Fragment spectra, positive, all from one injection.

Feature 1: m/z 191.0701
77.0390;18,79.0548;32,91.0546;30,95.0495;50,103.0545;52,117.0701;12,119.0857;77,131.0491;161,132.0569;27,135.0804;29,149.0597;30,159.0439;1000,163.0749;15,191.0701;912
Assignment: Composition C11H11O3+; not identified further. (p = 1.00). Observed at 4.5 min.
Peak formulas, by exact mass: 95.0495: C6H7O+ loss of C5H4O2; 103.0545: C8H7+ loss of C3H4O3; 119.0857: C9H11+ loss of C2O3; 131.0491: C9H7O+ loss of C2H4O2; 159.0439: C10H7O2+ loss of CH4O; 191.0701: precursor

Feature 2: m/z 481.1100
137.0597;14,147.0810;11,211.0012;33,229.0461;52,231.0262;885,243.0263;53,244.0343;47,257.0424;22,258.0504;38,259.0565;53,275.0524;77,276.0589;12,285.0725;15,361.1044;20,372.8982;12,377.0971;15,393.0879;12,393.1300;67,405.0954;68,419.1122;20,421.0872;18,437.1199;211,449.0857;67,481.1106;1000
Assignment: C23H22NaO10+; most likely C23H22O10 as [M+Na]+. No structure assigned. (p = 0.95). Observed at 4.6 min.
Peak formulas, by exact mass: 231.0262: C10H8NaO5+; 243.0263: C11H8NaO5+; 275.0524: C12H12NaO6+; 405.0954: C21H18NaO7+ loss of C2H4O3; 437.1199: C22H22NaO8+ loss of CO2; 449.0857: C22H18NaO9+ loss of CH4O; 481.1106: precursor

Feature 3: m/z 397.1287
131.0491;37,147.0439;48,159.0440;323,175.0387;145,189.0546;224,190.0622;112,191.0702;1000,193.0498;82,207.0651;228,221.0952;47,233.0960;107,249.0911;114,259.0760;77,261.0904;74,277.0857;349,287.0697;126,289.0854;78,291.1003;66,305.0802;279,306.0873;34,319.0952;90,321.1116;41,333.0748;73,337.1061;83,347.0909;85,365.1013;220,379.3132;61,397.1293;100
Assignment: Composition C22H21O7+; not identified further. (p = 0.97). Observed at 4.5 min.
Peak formulas, by exact mass: 147.0439: C9H7O2+; 159.0440: C10H7O2+; 175.0387: C10H7O3+; 189.0546: C11H9O3+; 190.0622: C11H10O3+•; 191.0702: C11H11O3+; 193.0498: C10H9O4+; 207.0651: C11H11O4+; 233.0960: C17H13O+; 249.0911: C17H13O2+; 259.0760: C18H11O2+; 277.0857: C18H13O3+; 289.0854: C19H13O3+; 321.1116: C20H17O4+ loss of C2H4O3; 347.0909: C21H15O5+ loss of CH6O2; 365.1013: C21H17O6+ loss of CH4O; 397.1293: precursor
Chance of each structure for C22H20O7 [M+H]+: Preussomerin YT2, COC1CCC23Oc4cccc5c4C(Oc4ccc(O)c1c42)(O3)C(OC)CC5=O, p=13%; COC(=O)C1=COC2OC3C(=Cc4ccc(C)c(OC)c4)C(=O)OC34C=CC1C24, p=3%; none of these, p=84%

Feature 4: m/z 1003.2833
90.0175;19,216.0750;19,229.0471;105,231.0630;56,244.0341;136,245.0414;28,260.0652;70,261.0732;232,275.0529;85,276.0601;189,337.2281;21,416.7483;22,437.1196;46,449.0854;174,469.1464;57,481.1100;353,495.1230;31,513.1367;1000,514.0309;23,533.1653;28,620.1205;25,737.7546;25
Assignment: No annotation. Observed at 4.6 min.

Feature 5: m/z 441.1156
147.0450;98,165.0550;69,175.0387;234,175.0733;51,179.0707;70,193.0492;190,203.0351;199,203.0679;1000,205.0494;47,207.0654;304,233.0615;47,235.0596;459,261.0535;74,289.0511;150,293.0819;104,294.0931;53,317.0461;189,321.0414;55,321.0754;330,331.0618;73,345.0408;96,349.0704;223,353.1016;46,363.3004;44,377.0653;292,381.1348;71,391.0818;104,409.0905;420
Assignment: Unassigned. Observed at 4.6 min.

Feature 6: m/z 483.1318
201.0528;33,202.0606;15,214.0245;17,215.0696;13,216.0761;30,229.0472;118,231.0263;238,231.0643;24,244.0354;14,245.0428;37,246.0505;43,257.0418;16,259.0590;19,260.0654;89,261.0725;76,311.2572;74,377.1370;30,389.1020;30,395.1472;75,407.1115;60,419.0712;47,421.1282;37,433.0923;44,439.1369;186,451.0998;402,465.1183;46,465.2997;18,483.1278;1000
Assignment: Not annotated. Observed at 4.5 min.

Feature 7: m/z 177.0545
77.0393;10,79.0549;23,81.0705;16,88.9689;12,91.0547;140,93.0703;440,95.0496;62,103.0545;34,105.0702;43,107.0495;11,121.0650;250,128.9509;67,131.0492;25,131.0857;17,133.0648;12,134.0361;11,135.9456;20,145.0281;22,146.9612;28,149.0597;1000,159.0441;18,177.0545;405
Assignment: Composition C10H9O3+; not identified further. Class: Benzofurans. (p = 1.00). Observed at 4.6 min.
Peak formulas, by exact mass: 91.0547: C7H7+ loss of C3H2O3; 93.0703: C7H9+ loss of C3O3; 95.0496: C6H7O+ loss of C4H2O2; 105.0702: C8H9+ loss of C2O3; 121.0650: C8H9O+ loss of C2O2; 149.0597: C9H9O2+ loss of CO; 177.0545: precursor

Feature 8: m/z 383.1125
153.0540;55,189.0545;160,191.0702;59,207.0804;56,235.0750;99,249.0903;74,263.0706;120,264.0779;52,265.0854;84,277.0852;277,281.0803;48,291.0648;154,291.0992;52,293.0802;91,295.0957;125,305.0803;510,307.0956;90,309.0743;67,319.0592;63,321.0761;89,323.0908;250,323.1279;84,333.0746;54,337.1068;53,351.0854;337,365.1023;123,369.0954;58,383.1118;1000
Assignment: Composition C21H19O7+; not identified further. (p = 1.00). Observed at 4.5 min.
Peak formulas, by exact mass: 153.0540: C8H9O3+; 189.0545: C11H9O3+; 191.0702: C11H11O3+; 207.0804: C15H11O+; 235.0750: C16H11O2+; 263.0706: C17H11O3+; 264.0779: C17H12O3+•; 265.0854: C17H13O3+; 291.0648: C18H11O4+ loss of C3H8O3; 305.0803: C19H13O4+ loss of C2H6O3; 321.0761: C19H13O5+ loss of C2H6O2; 323.0908: C19H15O5+ loss of C2H4O2; 337.1068: C20H17O5+ loss of CH2O2; 365.1023: C21H17O6+ loss of H2O; 383.1118: precursor

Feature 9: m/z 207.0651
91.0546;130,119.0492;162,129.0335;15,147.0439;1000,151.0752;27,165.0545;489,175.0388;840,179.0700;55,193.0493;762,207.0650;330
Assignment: Composition C11H11O4+; not identified further. (p = 1.00). Observed at 4.5 min.
Peak formulas, by exact mass: 91.0546: C7H7+; 119.0492: C8H7O+ loss of C3H4O3; 147.0439: C9H7O2+ loss of C2H4O2; 165.0545: C9H9O3+ loss of C2H2O; 175.0388: C10H7O3+ loss of CH4O; 179.0700: C10H11O3+ loss of CO; 193.0493: C10H9O4+ loss of CH2; 207.0650: precursor

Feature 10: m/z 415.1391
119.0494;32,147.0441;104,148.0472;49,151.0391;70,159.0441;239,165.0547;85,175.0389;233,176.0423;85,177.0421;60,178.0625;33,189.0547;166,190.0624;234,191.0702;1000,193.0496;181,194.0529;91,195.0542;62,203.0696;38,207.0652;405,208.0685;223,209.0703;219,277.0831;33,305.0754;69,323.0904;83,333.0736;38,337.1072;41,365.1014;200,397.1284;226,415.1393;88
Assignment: Composition C22H23O8+; not identified further. (p = 1.00). Observed at 4.6 min.
Peak formulas, by exact mass: 147.0441: C9H7O2+; 151.0391: C8H7O3+; 159.0441: C10H7O2+; 165.0547: C9H9O3+; 175.0389: C10H7O3+; 189.0547: C11H9O3+; 190.0624: C11H10O3+•; 191.0702: C11H11O3+; 193.0496: C10H9O4+; 207.0652: C11H11O4+; 337.1072: C20H17O5+ loss of C2H6O3; 365.1014: C21H17O6+ loss of CH6O2; 397.1284: C22H21O7+ loss of H2O; 415.1393: precursor

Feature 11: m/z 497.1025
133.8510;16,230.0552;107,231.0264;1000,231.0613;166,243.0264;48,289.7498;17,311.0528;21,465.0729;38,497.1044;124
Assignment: Unknown. Observed at 4.5 min.

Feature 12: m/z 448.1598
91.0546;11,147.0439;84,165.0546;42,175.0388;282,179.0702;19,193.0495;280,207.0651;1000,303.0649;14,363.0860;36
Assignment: Tentative composition C22H26NO9+. (p = 0.73). Observed at 4.5 min.
Peak formulas, by exact mass: 147.0439: C9H7O2+; 165.0546: C9H9O3+; 175.0388: C10H7O3+; 193.0495: C10H9O4+; 207.0651: C11H11O4+

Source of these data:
Organism: Stachytarpheta cayennensis
Mass spectrometer: Q Exactive
Sample metadata: latitude and longitude as deposited: 21.64 N, 158.06 W; method: C18 reverse phase, positive mode, Q Exactive; extract: methanol-water (4:1); material: plant
Data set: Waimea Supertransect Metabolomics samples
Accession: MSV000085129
